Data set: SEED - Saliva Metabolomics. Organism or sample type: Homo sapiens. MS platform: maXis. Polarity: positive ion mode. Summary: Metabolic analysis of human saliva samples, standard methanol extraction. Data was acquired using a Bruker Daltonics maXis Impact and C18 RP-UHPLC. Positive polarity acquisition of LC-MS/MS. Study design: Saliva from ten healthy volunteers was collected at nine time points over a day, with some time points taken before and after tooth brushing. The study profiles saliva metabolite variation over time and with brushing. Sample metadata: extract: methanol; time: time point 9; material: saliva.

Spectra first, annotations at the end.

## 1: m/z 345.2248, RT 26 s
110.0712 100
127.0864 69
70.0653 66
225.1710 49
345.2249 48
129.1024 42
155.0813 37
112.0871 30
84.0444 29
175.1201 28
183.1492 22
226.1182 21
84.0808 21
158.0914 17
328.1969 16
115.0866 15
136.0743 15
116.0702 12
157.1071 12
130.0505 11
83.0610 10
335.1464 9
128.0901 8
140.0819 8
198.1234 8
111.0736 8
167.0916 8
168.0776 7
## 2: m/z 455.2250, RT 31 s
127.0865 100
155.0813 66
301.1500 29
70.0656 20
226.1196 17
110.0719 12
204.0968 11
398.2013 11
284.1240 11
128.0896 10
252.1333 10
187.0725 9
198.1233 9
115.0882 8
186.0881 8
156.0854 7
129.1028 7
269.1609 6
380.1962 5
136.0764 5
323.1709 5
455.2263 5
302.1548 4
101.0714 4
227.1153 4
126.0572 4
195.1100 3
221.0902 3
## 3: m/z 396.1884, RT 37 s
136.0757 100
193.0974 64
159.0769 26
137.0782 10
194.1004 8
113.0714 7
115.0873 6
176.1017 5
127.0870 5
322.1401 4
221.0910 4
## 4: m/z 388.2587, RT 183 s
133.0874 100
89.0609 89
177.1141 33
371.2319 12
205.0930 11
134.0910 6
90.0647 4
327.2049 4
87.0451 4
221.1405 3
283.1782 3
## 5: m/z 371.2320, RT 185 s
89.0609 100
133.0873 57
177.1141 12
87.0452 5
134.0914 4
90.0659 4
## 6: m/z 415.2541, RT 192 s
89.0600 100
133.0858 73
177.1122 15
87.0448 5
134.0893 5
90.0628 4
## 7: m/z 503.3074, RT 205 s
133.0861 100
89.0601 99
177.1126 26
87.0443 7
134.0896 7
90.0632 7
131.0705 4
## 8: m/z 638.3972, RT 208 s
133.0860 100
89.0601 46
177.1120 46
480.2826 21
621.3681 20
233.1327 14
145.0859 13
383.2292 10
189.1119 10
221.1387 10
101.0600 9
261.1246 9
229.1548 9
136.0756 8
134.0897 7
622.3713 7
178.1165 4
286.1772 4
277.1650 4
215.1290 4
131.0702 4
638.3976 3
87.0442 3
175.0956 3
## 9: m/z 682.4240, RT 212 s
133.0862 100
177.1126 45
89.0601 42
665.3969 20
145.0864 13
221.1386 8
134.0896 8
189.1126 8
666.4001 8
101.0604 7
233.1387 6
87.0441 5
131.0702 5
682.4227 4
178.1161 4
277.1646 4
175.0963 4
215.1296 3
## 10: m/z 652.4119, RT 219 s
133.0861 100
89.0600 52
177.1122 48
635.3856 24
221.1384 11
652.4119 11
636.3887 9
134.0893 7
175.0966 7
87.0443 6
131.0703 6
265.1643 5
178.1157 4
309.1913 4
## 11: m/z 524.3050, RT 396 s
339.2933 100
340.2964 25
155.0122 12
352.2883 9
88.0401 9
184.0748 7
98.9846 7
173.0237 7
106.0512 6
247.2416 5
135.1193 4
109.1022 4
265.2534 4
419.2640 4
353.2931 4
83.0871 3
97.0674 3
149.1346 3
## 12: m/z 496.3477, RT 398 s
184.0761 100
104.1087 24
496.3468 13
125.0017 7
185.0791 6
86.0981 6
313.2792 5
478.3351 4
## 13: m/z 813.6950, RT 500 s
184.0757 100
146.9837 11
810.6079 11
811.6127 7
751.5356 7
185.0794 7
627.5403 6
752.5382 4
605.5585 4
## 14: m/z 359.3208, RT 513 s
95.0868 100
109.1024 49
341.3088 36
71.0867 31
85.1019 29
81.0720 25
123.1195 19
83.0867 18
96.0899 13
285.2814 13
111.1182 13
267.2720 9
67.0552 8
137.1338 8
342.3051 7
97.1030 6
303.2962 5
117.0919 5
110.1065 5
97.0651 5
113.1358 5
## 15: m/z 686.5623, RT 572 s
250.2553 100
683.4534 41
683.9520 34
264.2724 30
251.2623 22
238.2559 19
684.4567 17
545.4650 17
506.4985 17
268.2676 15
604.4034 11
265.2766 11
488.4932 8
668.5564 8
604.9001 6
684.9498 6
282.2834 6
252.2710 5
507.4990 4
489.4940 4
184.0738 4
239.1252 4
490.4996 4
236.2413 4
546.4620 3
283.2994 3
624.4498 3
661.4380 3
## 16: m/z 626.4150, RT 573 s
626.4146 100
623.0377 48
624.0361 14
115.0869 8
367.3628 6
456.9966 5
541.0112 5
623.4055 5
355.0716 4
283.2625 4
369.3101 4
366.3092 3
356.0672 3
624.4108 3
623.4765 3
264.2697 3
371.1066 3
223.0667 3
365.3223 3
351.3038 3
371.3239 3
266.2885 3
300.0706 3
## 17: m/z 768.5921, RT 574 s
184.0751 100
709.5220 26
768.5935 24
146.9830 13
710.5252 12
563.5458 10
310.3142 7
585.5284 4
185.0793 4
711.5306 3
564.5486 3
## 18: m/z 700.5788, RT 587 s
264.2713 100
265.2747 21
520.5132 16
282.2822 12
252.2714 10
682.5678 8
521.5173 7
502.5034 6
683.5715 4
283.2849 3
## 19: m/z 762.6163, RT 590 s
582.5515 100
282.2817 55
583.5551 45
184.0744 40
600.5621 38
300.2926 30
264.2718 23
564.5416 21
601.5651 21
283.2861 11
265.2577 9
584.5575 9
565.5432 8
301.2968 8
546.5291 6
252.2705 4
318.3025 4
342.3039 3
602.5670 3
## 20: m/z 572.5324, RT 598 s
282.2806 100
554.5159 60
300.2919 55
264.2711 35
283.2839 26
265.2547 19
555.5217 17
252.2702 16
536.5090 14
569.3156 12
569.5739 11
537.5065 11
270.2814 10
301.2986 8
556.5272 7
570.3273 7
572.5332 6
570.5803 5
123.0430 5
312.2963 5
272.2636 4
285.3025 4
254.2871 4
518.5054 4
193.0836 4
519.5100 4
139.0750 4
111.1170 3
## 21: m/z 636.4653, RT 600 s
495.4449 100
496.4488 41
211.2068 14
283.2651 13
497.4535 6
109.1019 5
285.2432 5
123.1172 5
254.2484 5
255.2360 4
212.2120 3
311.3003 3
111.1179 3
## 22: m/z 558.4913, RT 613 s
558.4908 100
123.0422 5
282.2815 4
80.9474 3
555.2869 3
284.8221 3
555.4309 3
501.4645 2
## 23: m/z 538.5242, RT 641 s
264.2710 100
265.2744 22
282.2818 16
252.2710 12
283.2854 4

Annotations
1 (345.2248): Ion C14H29N6O4+, likely [M+H]+ of C14H28N6O4; structure open.
Chance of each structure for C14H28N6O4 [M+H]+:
  Arg-Ile-Gly, CCC(C)C(NC(=O)C(N)CCCN=C(N)N)C(=O)NCC(=O)O (7%)
  Arg-Leu-Gly, CC(C)CC(NC(=O)C(N)CCCN=C(N)N)C(=O)NCC(=O)O (5%)
  none of these (88%)
Annotated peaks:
  70.0653 C4H8N+
  83.0610 C4H7N2+
  84.0444 C4H6NO+
  84.0808 C5H10N+
  110.0712 C5H8N3+
  112.0871 C5H10N3+
  115.0866 C5H11N2O+
  116.0702 C5H10NO2+
  127.0864 C6H11N2O+
  129.1024 C6H13N2O+
  130.0505 C5H8NO3+
  140.0819 C6H10N3O+
  155.0813 C7H11N2O2+ (loss of C7H18N4O2)
  157.1071 C6H13N4O+ (loss of C8H16N2O3)
  167.0916 C7H11N4O+ (loss of C7H18N2O3)
  168.0776 C7H10N3O2+ (loss of C7H19N3O2)
  175.1201 C6H15N4O2+ (loss of C8H14N2O2)
  183.1492 C10H19N2O+ (loss of C4H10N4O3)
  198.1234 C9H16N3O2+ (loss of C5H13N3O2)
  225.1710 C11H21N4O+ (loss of C3H8N2O3)
  226.1182 C10H16N3O3+ (loss of C4H13N3O)
  328.1969 C14H26N5O4+ (loss of NH3)
  345.2249 C14H29N6O4+ (precursor)
2 (455.2250): Ion C19H31N6O7+, likely [M+H]+ of C19H30N6O7; structure open. Class: Polypeptides.
Chance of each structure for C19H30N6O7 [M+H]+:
  NCC(=O)N1CCCC1C(=O)N1CCCC1C(=O)NC(CCC(N)=O)C(=O)NCC(=O)O (in silico) (21%)
  none of these (79%)
Annotated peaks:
  70.0656 C4H8N+
  101.0714 C4H9N2O+
  110.0719 C5H8N3+
  115.0882 C5H11N2O+
  127.0865 C6H11N2O+
  129.1028 C6H13N2O+
  136.0764 C8H10NO+
  155.0813 C7H11N2O2+
  186.0881 C7H12N3O3+
  198.1233 C9H16N3O2+
  226.1196 C10H16N3O3+
  380.1962 C17H26N5O5+ (loss of C2H5NO2)
  398.2013 C17H28N5O6+ (loss of C2H3NO)
  455.2263 C19H31N6O7+ (precursor)
3 (396.1884): Ion C17H26N5O6+, likely [M+H]+ of C17H25N5O6; structure open.
Chance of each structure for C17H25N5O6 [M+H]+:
  NCC(=O)NC(Cc1ccc(O)cc1)C(=O)NC(CCCNC(N)=O)C(=O)O (in silico) (19%)
  none of these (81%)
Annotated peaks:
  113.0714 C5H9N2O+
  115.0873 C5H11N2O+
  127.0870 C6H11N2O+
  136.0757 C8H10NO+
  159.0769 C6H11N2O3+
  176.1017 C6H14N3O3+
  193.0974 C10H13N2O2+
  322.1401 C15H20N3O5+ (loss of C2H6N2O)
4 (388.2587): Best structure, with high confidence: Octaethylene glycol, OCCOCCOCCOCCOCCOCCOCCOCCO (C16H34O9, [M+NH4]+).
Chance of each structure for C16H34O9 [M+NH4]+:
  Octaethylene glycol, OCCOCCOCCOCCOCCOCCOCCOCCO (93%)
  none of these (7%)
Annotated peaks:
  89.0609 C4H9O2+ from *CCOCCO
  133.0874 C6H13O3+ from *CCOCCOCCO
  177.1141 C8H17O4+ from *CCOCCOCCOCCO
  327.2049 C14H31O8+ from *OCCOCCOCCOCCOCCOCCOCCO
  371.2319 C16H35O9+ (loss of NH3)
5 (371.2320): Best structure, with high confidence: Octaethylene glycol, OCCOCCOCCOCCOCCOCCOCCOCCO (C16H34O9, [M+H]+).
Chance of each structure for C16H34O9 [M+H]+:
  Octaethylene glycol, OCCOCCOCCOCCOCCOCCOCCOCCO (92%)
  none of these (8%)
Annotated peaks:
  87.0452 C4H7O2+
  89.0609 C4H9O2+ from *CCOCCO
  133.0873 C6H13O3+ from *CCOCCOCCO
  177.1141 C8H17O4+ from *CCOCCOCCOCCO
6 (415.2541): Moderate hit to Nonaethylene glycol, OCCOCCOCCOCCOCCOCCOCCOCCOCCO; C18H38O10 as [M+H]+. The formula is firmer than the structure.
Annotated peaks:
  87.0448 C4H7O2+
  89.0600 C4H9O2+
  133.0858 C6H13O3+
  177.1122 C8H17O4+
7 (503.3074): C22H46O12, seen as [M+H]+. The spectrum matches undecaethylene glycol, OCCOCCOCCOCCOCCOCCOCCOCCOCCOCCOCCO (MSI level 2).
Annotated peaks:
  87.0443 C4H7O2+
  89.0601 C4H9O2+ from *CCOCCO
  131.0705 C6H11O3+
  133.0861 C6H13O3+ from *CCOCCOCCO
  177.1126 C8H17O4+ from *CCOCCOCCOCCO
8 (638.3972): Ion C27H60NO15+, likely [M+NH4]+ of C27H56O15; structure open.
Chance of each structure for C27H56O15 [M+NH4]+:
  OCCOCCOCCOCCOCCOCCOCCOCCOCCOCCOCCOCOCCOCCO (11%)
  OCCOCCOCCOCCOCCOCCOCC(O)COCCOCCOCCOCCOCCOCCO (in silico) (10%)
  none of these (79%)
Annotated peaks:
  89.0601 C4H9O2+
  101.0600 C5H9O2+
  133.0860 C6H13O3+
  145.0859 C7H13O3+
  177.1120 C8H17O4+
  189.1119 C9H17O4+
  221.1387 C10H21O5+
  233.1327 C18H17+
  621.3681 C27H57O15+ (loss of NH3)
  638.3976 C27H60NO15+ (precursor)
9 (682.4240): Ion C29H64NO16+, likely [M+NH4]+ of C29H60O16; structure open.
Chance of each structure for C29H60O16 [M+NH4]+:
  OCCOCCOCCOCCOCCOCCOCCOCC(O)COCCOCCOCCOCCOCCOCCO (in silico) (12%)
  COC(O)COCCOCCOCCOCCOCCOCCOCCOCCOCCOCCOCCOCCOCCO (5%)
  OCCOCCOCCOCCOCCOCCOCC(O)CC(O)COCCOCCOCCOCCOCCOCCO (in silico) (4%)
  none of these (79%)
Annotated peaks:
  87.0441 C4H7O2+
  89.0601 C4H9O2+
  101.0604 C5H9O2+
  131.0702 C6H11O3+
  133.0862 C6H13O3+
  145.0864 C7H13O3+
  177.1126 C8H17O4+
  189.1126 C9H17O4+
  221.1386 C10H21O5+
  233.1387 C11H21O5+
  277.1646 C13H25O6+
  665.3969 C29H61O16+ (loss of NH3)
  682.4227 C29H64NO16+ (precursor)
10 (652.4119): [M+NH4]+ of C28H58O15. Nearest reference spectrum HO-PEG14-OH, OCCOCCOCCOCCOCCOCCOCCOCCOCCOCCOCCOCCOCCOCCO; the fit is partial, so an isomer is as likely.
Annotated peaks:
  87.0443 C4H7O2+
  89.0600 C4H9O2+
  131.0703 C6H11O3+
  133.0861 C6H13O3+
  175.0966 C8H15O4+
  177.1122 C8H17O4+
  221.1384 C10H21O5+
  635.3856 C28H59O15+ (loss of NH3)
  652.4119 C28H62NO15+ (precursor)
11 (524.3050): The ion is C24H47NO9P+. Class: Glycerophospholipids.
Annotated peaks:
  88.0401 C3H6NO2+
  98.9846 H4O4P+
  106.0512 C3H8NO3+
  109.1022 C8H13+
  247.2416 C18H31+
  339.2933 C21H39O3+ (loss of C3H8NO6P)
  352.2883 C21H38NO3+ (loss of C3H9O6P)
12 (496.3477): The ion is C24H51NO7P+. Class: Glycerophospholipids.
Annotated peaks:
  86.0981 C5H12N+
  104.1087 C5H14NO+
  125.0017 C2H6O4P+
  184.0761 C12H10NO+
  478.3351 C24H49NO6P+ (loss of H2O)
13 (813.6950): Ion C47H94N2O6P+, likely [M+H]+ of C47H93N2O6P; structure open.
Annotated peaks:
  146.9837 C4H4O4P+
14 (359.3208): Lipid MG 18:0 (C21H42O4, [M+H]+); chains and positions are not fixed.
Annotated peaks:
  67.0552 C5H7+
  71.0867 C5H11+
  81.0720 C6H9+
  83.0867 C6H11+
  85.1019 C6H13+
  95.0868 C7H11+
  97.0651 C6H9O+
  97.1030 C7H13+
  109.1024 C8H13+
  111.1182 C8H15+
  117.0919 C6H13O2+
  137.1338 C10H17+
  285.2814 C18H37O2+ (loss of C3H6O2)
  341.3088 C21H41O3+ (loss of H2O)
15 (686.5623): [M+H]+ of HexCer 33:1;O2, C39H75NO8 (rule-based lipid annotation).
Annotated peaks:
  238.2559 C16H32N+
  250.2553 C17H32N+
  252.2710 C17H34N+
  506.4985 C33H64NO2+ (loss of C6H12O6)
16 (626.4150): No annotation.
17 (768.5921): Ion C42H84NNaO7P+; neutral C42H84NO7P, RDBE 2; structure open.
Annotated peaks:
  310.3142 C20H40NO+
  563.5458 C37H71O3+
  709.5220 C39H75NaO7P+ (loss of C3H9N)
  768.5935 C42H84NNaO7P+ (precursor)
18 (700.5788): Tentative: HexCer 18:1;O2/16:0 (C40H77NO8, [M+H]+).
Annotated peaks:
  252.2714 C17H34N+
  264.2713 C18H34N+
  282.2822 C18H36NO+
  520.5132 C34H66NO2+ (loss of C6H12O6)
  682.5678 C40H76NO7+ (loss of H2O)
19 (762.6163): [M+H]+ of C42H83NO10. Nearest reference: HexCer 36:0;O4; the fit is partial.
Annotated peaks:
  184.0744 C12H10NO+
  264.2718 C18H34N+
  282.2817 C18H36NO+
  564.5416 C36H70NO3+ (loss of C6H14O7)
  582.5515 C36H72NO4+ (loss of C6H12O6)
20 (572.5324): Ion C34H70NO5+, likely [M+H]+ of C34H69NO5; structure open.
Annotated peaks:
  123.0430 C7H7O2+
  252.2702 C17H34N+
  254.2871 C17H36N+
  264.2711 C18H34N+
  265.2547 C18H33O+
  270.2814 C17H36NO+
  282.2806 C18H36NO+
  300.2919 C18H38NO2+
  536.5090 C34H66NO3+ (loss of 2 H2O)
  554.5159 C34H68NO4+ (loss of H2O)
21 (636.4653): Tentative: PE 14:0_14:0 (C33H66NO8P, [M+H]+).
Annotated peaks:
  109.1019 C8H13+
  111.1179 C8H15+
  123.1172 C9H15+
  211.2068 C14H27O+
  254.2484 C16H32NO+
  285.2432 C17H33O3+
  495.4449 C31H59O4+ (loss of C2H8NO4P)
22 (558.4913): Lipid Cer 34:2;O2 (C34H65NO3, [M+Na]+); chains and positions are not fixed. Another ion of the same compound would help confirm this.
Annotated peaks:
  123.0422 C5H8NaO2+
  282.2815 C18H36NO+
  558.4908 C34H65NNaO3+ (precursor)
23 (538.5242): C34H67NO3, seen as [M+H]+: Cer 18:1;O2/16:0.
Annotated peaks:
  252.2710 C17H34N+
  264.2710 C18H34N+
  282.2818 C18H36NO+
